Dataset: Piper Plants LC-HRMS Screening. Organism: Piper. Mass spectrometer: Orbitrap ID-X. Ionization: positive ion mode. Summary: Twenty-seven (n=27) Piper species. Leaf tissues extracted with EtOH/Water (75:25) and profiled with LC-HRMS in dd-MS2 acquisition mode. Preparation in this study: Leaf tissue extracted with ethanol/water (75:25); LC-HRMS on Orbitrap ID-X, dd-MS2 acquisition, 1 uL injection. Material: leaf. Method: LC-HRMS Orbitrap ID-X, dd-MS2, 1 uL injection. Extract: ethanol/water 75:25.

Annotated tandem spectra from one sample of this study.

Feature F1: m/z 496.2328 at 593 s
336.6949 = 32 | 231.1016 = 1000 <C14H15O3+> | 217.0864 = 89 <C13H13O3+> | 207.1010 = 96 <C12H15O3+> | 203.1064 = 709 <C13H15O2+> | 200.0835 = 38 | 195.1002 = 79 <C11H15O3+> | 195.0650 = 134 <C10H11O4+> | 193.0862 = 32 | 191.0701 = 174 <C11H11O3+> | 189.0908 = 411 <C12H13O2+> | 188.0822 = 42 | 181.0859 = 76 <C10H13O3+> | 161.0594 = 51 <C10H9O2+> | 110.0597 = 211 <C6H8NO+> | 98.0595 = 110 <C5H8NO+> | 82.0647 = 39
ID: Ion formula C28H34NO7+; adduct and structure open.

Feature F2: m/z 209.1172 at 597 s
183.0649 = 59 | 155.0702 = 304 <C8H11O3+ (loss of C4H6)> | 153.0797 = 83 | 140.0471 = 177 <C7H8O3+•> | 137.0596 = 97 <C8H9O2+ (loss of C4H8O)> | 124.0517 = 249 <C7H8O2+•> | 123.0438 = 1000 <C7H7O2+ (loss of C5H10O)> | 119.9568 = 160 | 109.0768 = 51 | 95.0852 = 82 <C7H11+> | 95.0488 = 475 <C6H7O+> | 84.0727 = 53 | 81.0698 = 88 <C6H9+> | 79.0539 = 68 <C6H7+> | 67.0540 = 90 <C5H7+> | 58.0316 = 45 | 55.0540 = 65 <C4H7+>
ID: Ion formula C12H17O3+; adduct and structure open.

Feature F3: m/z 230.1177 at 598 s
161.0950 = 25 | 161.0596 = 1000 <C10H9O2+ (loss of C4H7N)> | 133.0647 = 325 <C9H9O+ (loss of C5H7NO)> | 128.9508 = 21 | 121.0646 = 99 <C8H9O+> | 114.9714 = 24 | 105.0696 = 59 <C8H9+> | 98.0597 = 180 <C5H8NO+> | 82.0648 = 59 <C5H8N+> | 72.0806 = 31 | 70.0647 = 74 <C4H8N+> | 55.9342 = 35 | 55.0540 = 166 <C4H7+> | 55.0177 = 23
ID: Ion formula C14H16NO2+; adduct and structure open.

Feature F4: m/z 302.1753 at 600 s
302.1753 = 49 <C18H24NO3+ precursor> | 187.0753 = 127 <C12H11O2+> | 180.0760 = 23 | 173.0968 = 51 | 161.0594 = 169 | 157.0640 = 33 | 145.0647 = 38 <C10H9O+> | 137.0600 = 39 <C8H9O2+> | 135.0438 = 1000 <C8H7O2+> | 131.0854 = 21 | 131.0488 = 710 <C9H7O+> | 129.0694 = 26 | 113.8696 = 35 | 107.0487 = 28 | 103.0538 = 202 | 98.0598 = 189 <C5H8NO+> | 84.0804 = 439 <C5H10N+> | 81.0695 = 184 <C6H9+> | 74.0960 = 24 | 72.0805 = 644 <C4H10N+> | 70.0650 = 59 <C4H8N+> | 57.0696 = 82
ID: Level 3: related to the [M+H]+ ion of piperettine, O=C(CCCCC=Cc1ccc2c(c1)OCO2)N1CCCCC1, with -CH2 (-14.0157 Da). That gives C18H23NO3 ([M+H]+). The scaffold is a hypothesis.

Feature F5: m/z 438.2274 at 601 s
246.1483 = 109 <C15H20NO2+> | 243.1020 = 20 | 230.1176 = 1000 <C14H16NO2+> | 209.1160 = 33 | 209.0808 = 63 <C11H13O4+> | 183.1737 = 39 | 161.0596 = 470 <C10H9O2+> | 152.1065 = 30 | 133.0645 = 20 | 122.0604 = 21 | 121.0648 = 20 | 96.0441 = 30 | 89.0596 = 47
ID: Ion formula C26H32NO5+; adduct and structure open.

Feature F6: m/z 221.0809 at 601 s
206.0571 = 71 | 193.0856 = 202 <C11H13O3+ (loss of CO)> | 191.0336 = 176 <C10H7O4+ (loss of C2H6)> | 190.0622 = 452 <C11H10O3+•> | 178.0623 = 381 <C10H10O3+•> | 177.0544 = 131 <C10H9O3+ (loss of C2H4O)> | 176.0468 = 114 <C10H8O3+•> | 175.0388 = 345 <C10H7O3+ (loss of C2H6O)> | 163.0748 = 96 <C10H11O2+ (loss of C2H2O2)> | 163.0387 = 959 <C9H7O3+ (loss of C3H6O)> | 162.0673 = 600 <C10H10O2+•> | 161.0594 = 160 <C10H9O2+ (loss of C2H4O2)> | 160.0517 = 201 <C10H8O2+•> | 150.0672 = 84 | 149.0594 = 195 <C9H9O2+ (loss of C3H4O2)> | 148.0517 = 152 <C9H8O2+•> | 147.0438 = 1000 <C9H7O2+ (loss of C3H6O2)> | 146.0363 = 54 | 135.0438 = 451 <C8H7O2+ (loss of C4H6O2)> | 133.0644 = 121 <C9H9O+ (loss of C3H4O3)> | 133.0282 = 66 <C8H5O2+ (loss of C4H8O2)> | 132.0565 = 246 <C9H8O+•> | 131.0488 = 179 <C9H7O+ (loss of C3H6O3)> | 130.0409 = 319 <C9H6O+•> | 121.0644 = 87 <C8H9O+> | 119.0488 = 368 <C8H7O+> | 118.0409 = 121 <C8H6O+•> | 107.0487 = 261 <C7H7O+> | 105.0694 = 112 <C8H9+> | 104.0616 = 140 <C8H8+•> | 103.0538 = 128 <C8H7+> | 102.0460 = 307 <C8H6+•> | 95.0488 = 79 <C6H7O+> | 91.0538 = 252 <C7H7+> | 79.0539 = 182 <C6H7+> | 78.0460 = 115 <C6H6+•>
ID: Ion formula C12H13O4+; adduct and structure open. Likely class: Cinnamic acids and derivatives.

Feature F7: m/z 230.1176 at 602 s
161.0594 = 1000 <C10H9O2+ (loss of C4H7N)> | 133.0646 = 468 <C9H9O+ (loss of C5H7NO)> | 122.0598 = 26 <C7H8NO+> | 118.0413 = 23 | 105.0697 = 26 <C8H9+> | 98.0598 = 71 <C5H8NO+> | 96.0441 = 427 <C5H6NO+> | 79.0540 = 25 <C6H7+> | 78.0336 = 34 | 68.0493 = 252 <C4H6N+> | 58.0650 = 48 | 55.0177 = 27 <C3H3O+>
ID: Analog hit: Piperlotine A | COc1ccc(C=CC(=O)N2CCCC2)cc1 | [M+H]+ | delta -2.0157 | -H2. So [M+H]+ of C14H15NO2. Most simply two fewer hydrogens (one more ring or double bond), position undetermined. Treat the relationship as a lead only. May be an in-source fragment of F5.

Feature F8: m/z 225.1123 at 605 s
193.0849 = 53 <C11H13O3+ (loss of CH4O)> | 192.0783 = 107 <C11H12O3+•> | 178.0632 = 65 | 177.0548 = 69 <C10H9O3+ (loss of C2H8O)> | 168.0781 = 562 <C9H12O3+•> | 167.0701 = 956 <C9H11O3+ (loss of C3H6O)> | 165.0909 = 1000 <C10H13O2+ (loss of C2H4O2)> | 162.0675 = 406 <C10H10O2+•> | 161.0587 = 67 <C10H9O2+ (loss of C2H8O2)> | 153.0543 = 788 <C8H9O3+ (loss of C4H8O)> | 151.0751 = 168 <C9H11O2+ (loss of C3H6O2)> | 150.0673 = 583 <C9H10O2+•> | 147.0436 = 90 <C9H7O2+ (loss of C3H10O2)> | 139.0756 = 121 <C8H11O2+ (loss of C4H6O2)> | 138.9647 = 91 | 137.0735 = 44 | 135.0800 = 182 <C9H11O+ (loss of C3H6O3)> | 135.0441 = 123 <C8H7O2+ (loss of C4H10O2)> | 134.0722 = 81 | 133.0646 = 217 <C9H9O+ (loss of C3H8O3)> | 125.0595 = 202 <C7H9O2+> | 121.0648 = 198 <C8H9O+> | 120.0561 = 51 | 119.0490 = 53 <C8H7O+> | 115.9482 = 95 | 114.9476 = 63 | 113.9630 = 64 | 107.0488 = 62 <C7H7O+> | 105.0696 = 444 <C8H9+> | 103.0539 = 170 <C8H7+> | 100.1120 = 51 | 94.9543 = 41 | 91.0536 = 115 <C7H7+> | 81.0695 = 74 <C6H9+> | 79.0539 = 170 <C6H7+> | 55.9343 = 70
ID: Ion formula C12H17O4+; adduct and structure open. Likely class: Benzene and substituted derivatives.
